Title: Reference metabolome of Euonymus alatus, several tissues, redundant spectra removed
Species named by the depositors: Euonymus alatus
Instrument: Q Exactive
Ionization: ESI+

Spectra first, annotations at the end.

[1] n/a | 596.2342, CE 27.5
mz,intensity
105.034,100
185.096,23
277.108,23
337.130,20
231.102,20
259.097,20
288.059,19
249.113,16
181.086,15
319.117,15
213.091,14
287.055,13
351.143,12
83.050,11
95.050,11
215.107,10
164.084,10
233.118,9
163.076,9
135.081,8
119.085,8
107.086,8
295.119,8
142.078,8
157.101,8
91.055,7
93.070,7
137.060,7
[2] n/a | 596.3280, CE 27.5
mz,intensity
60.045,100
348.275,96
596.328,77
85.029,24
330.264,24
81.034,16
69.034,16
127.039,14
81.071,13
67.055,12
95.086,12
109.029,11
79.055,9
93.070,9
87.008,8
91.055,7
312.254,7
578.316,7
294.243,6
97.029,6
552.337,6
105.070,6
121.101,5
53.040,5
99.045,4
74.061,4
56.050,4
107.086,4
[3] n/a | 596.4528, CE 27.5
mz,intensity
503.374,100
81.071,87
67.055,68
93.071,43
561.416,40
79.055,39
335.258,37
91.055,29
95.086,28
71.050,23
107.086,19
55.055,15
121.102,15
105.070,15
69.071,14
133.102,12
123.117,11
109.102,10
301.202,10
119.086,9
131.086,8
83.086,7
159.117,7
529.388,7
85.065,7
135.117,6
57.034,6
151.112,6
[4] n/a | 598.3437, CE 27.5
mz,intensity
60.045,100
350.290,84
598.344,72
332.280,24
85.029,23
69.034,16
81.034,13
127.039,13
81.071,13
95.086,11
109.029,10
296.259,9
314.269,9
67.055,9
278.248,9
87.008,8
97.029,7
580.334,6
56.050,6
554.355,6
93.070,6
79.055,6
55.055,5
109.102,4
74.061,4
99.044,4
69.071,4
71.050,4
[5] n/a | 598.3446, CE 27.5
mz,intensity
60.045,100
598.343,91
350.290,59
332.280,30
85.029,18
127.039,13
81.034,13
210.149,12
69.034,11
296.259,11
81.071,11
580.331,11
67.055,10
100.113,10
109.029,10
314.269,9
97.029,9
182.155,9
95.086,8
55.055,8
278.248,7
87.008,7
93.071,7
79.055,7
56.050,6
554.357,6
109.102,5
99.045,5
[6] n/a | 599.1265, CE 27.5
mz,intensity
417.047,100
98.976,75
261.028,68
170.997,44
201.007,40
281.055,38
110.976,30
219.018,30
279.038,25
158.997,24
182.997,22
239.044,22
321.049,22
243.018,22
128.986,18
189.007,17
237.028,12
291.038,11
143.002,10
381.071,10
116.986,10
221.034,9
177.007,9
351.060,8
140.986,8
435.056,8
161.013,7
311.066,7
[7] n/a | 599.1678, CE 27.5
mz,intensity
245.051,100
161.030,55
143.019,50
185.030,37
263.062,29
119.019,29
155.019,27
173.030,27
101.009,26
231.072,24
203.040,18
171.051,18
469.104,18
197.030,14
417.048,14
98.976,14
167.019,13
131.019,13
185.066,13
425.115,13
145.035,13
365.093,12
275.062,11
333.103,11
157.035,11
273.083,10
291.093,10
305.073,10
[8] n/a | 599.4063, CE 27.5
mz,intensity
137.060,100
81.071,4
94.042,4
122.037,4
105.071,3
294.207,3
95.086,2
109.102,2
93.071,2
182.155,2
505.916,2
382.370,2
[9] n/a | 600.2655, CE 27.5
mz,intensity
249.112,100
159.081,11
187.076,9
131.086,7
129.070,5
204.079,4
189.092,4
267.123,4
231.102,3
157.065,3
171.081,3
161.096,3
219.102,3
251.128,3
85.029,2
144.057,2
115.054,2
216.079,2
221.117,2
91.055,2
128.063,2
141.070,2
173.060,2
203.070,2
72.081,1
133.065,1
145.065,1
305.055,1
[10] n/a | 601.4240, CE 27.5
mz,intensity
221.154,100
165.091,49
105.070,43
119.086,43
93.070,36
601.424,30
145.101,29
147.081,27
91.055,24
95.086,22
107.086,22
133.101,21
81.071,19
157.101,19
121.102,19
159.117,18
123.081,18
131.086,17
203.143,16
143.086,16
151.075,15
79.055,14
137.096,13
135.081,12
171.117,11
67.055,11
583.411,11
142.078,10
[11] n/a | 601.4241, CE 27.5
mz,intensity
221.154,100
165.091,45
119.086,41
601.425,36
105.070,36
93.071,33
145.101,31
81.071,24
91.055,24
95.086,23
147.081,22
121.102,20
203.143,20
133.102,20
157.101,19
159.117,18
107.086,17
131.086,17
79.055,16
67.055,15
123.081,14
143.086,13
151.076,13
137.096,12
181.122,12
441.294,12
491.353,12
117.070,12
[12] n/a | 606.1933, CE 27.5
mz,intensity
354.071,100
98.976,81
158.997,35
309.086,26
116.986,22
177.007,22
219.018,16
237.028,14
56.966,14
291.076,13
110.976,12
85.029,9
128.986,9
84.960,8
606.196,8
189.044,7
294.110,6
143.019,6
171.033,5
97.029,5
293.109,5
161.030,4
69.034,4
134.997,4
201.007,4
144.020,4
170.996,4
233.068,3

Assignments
1 (596.2342): Ion C28H38NO13+, likely [M+NH4]+ of C28H34O13; structure open.
Peak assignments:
  83.050 C5H7O+
  91.055 C7H7+
  93.070 C7H9+
  95.050 C6H7O+
  105.034 C7H5O+
  107.086 C8H11+
  119.085 C9H11+
  135.081 C9H11O+
  137.060 C8H9O2+
  157.101 C12H13+
  163.076 C10H11O2+
  181.086 C10H13O3+
  185.096 C13H13O+
  213.091 C14H13O2+
  215.107 C14H15O2+
  231.102 C14H15O3+
  233.118 C14H17O3+
  249.113 C14H17O4+
  259.097 C15H15O4+
  277.108 C15H17O5+
  287.055 C15H11O6+
  295.119 C15H19O6+
  337.130 C17H21O7+
2 (596.3280): Ion C27H50NO13+, likely [M+H]+ of C27H49NO13; structure open. (p = 0.98).
Peak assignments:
  53.040 C4H5+
  60.045 C2H6NO+
  67.055 C5H7+
  69.034 C4H5O+
  74.061 C3H8NO+
  79.055 C6H7+
  81.034 C5H5O+
  81.071 C6H9+
  85.029 C4H5O2+
  87.008 C3H3O3+
  91.055 C7H7+
  93.070 C7H9+
  95.086 C7H11+
  97.029 C5H5O2+
  99.045 C5H7O2+
  105.070 C8H9+
  109.029 C6H5O2+
  121.101 C9H13+
  127.039 C6H7O3+
  294.243 C18H32NO2+
  312.254 C18H34NO3+
  330.264 C18H36NO4+
  348.275 C18H38NO5+
  552.337 C26H50NO11+ loss of CO2
  596.328 C27H50NO13+ precursor
3 (596.4528): Ion C34H62NO7+, likely [M+NH4]+ of C34H58O7; structure open. (p = 0.91).
Peak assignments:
  55.055 C4H7+
  57.034 C3H5O+
  67.055 C5H7+
  69.071 C5H9+
  71.050 C4H7O+
  79.055 C6H7+
  81.071 C6H9+
  83.086 C6H11+
  85.065 C5H9O+
  91.055 C7H7+
  93.071 C7H9+
  95.086 C7H11+
  105.070 C8H9+
  107.086 C8H11+
  109.102 C8H13+
  119.086 C9H11+
  121.102 C9H13+
  123.117 C9H15+
  131.086 C10H11+
  133.102 C10H13+
  135.117 C10H15+
  151.112 C10H15O+
  159.117 C12H15+
  301.202 C16H29O5+
  335.258 C21H35O3+
  503.374 C31H51O5+ loss of C3H11NO2
  561.416 C34H57O6+ loss of H2O + NH3
4 (598.3437): Ion C27H52NO13+, likely [M+H]+ of C27H51NO13; structure open. (p = 0.95).
Peak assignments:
  55.055 C4H7+
  56.050 C3H6N+
  60.045 C2H6NO+
  67.055 C5H7+
  69.034 C4H5O+
  74.061 C3H8NO+
  79.055 C6H7+
  81.034 C5H5O+
  81.071 C6H9+
  85.029 C4H5O2+
  87.008 C3H3O3+
  93.070 C7H9+
  95.086 C7H11+
  97.029 C5H5O2+
  99.044 C5H7O2+
  109.029 C6H5O2+
  109.102 C8H13+
  127.039 C6H7O3+
  278.248 C18H32NO+
  296.259 C18H34NO2+
  314.269 C18H36NO3+
  332.280 C18H38NO4+
  350.290 C18H40NO5+
  554.355 C26H52NO11+ loss of CO2
  580.334 C27H50NO12+ loss of H2O
  598.344 C27H52NO13+ precursor
5 (598.3446): Ion C27H52NO13+, likely [M+H]+ of C27H51NO13; structure open.
Peak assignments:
  55.055 C4H7+
  56.050 C3H6N+
  60.045 C2H6NO+
  67.055 C5H7+
  69.034 C4H5O+
  79.055 C6H7+
  81.034 C5H5O+
  81.071 C6H9+
  85.029 C4H5O2+
  87.008 C3H3O3+
  93.071 C7H9+
  95.086 C7H11+
  97.029 C5H5O2+
  99.045 C5H7O2+
  100.113 C6H14N+
  109.029 C6H5O2+
  109.102 C8H13+
  127.039 C6H7O3+
  182.155 C11H20NO+
  210.149 C12H20NO2+
  278.248 C18H32NO+
  296.259 C18H34NO2+
  314.269 C18H36NO3+
  332.280 C18H38NO4+
  350.290 C18H40NO5+
  554.357 C26H52NO11+ loss of CO2
  598.343 C27H52NO13+ precursor
6 (599.1265): Unassigned.
7 (599.1678): Unassigned.
8 (599.4063): Composition C35H55N2O6+; not identified further. (p = 0.97).
Peak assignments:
  81.071 C6H9+
  137.060 C8H9O2+
9 (600.2655): Ion C28H42NO13+, likely [M+NH4]+ of C28H38O13; structure open. Class: Lignan glycosides.
Peak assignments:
  129.070 C10H9+
  131.086 C10H11+
  159.081 C11H11O+
  187.076 C12H11O2+
  249.112 C14H17O4+
Possible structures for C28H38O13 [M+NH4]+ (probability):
  Lyoniresinol 9'-glucoside, COc1cc(C2c3c(cc(OC)c(O)c3OC)CC(CO)C2COC2OC(CO)C(O)C(O)C2O)cc(OC)c1O (0.26)
  Lyoniresinol 9-glucoside, COc1cc(C2c3c(cc(OC)c(O)c3OC)CC(COC3OC(CO)C(O)C(O)C3O)C2CO)cc(OC)c1O (0.07)
  none of these (0.67)
10 (601.4240): Composition C40H57O4+; not identified further. Class: Prenol lipids.
Peak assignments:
  67.055 C5H7+
  79.055 C6H7+
  81.071 C6H9+
  91.055 C7H7+
  93.070 C7H9+
  95.086 C7H11+
  105.070 C8H9+
  107.086 C8H11+
  119.086 C9H11+
  121.102 C9H13+
  123.081 C8H11O+
  131.086 C10H11+
  133.101 C10H13+
  135.081 C9H11O+
  137.096 C9H13O+
  142.078 C11H10+•
  143.086 C11H11+
  145.101 C11H13+
  147.081 C10H11O+
  151.075 C9H11O2+
  157.101 C12H13+
  159.117 C12H15+
  165.091 C10H13O2+
  171.117 C13H15+
  203.143 C14H19O+
  221.154 C14H21O2+
  601.424 C40H57O4+ precursor
11 (601.4241): Composition C40H57O4+; not identified further. Class: Prenol lipids.
Peak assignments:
  67.055 C5H7+
  79.055 C6H7+
  81.071 C6H9+
  91.055 C7H7+
  93.071 C7H9+
  95.086 C7H11+
  105.070 C8H9+
  107.086 C8H11+
  117.070 C9H9+
  119.086 C9H11+
  121.102 C9H13+
  123.081 C8H11O+
  131.086 C10H11+
  133.102 C10H13+
  137.096 C9H13O+
  143.086 C11H11+
  145.101 C11H13+
  147.081 C10H11O+
  151.076 C9H11O2+
  157.101 C12H13+
  159.117 C12H15+
  165.091 C10H13O2+
  181.122 C11H17O2+
  203.143 C14H19O+
  221.154 C14H21O2+
  491.353 C33H47O3+
  601.425 C40H57O4+ precursor
12 (606.1933): No confident match or formula.
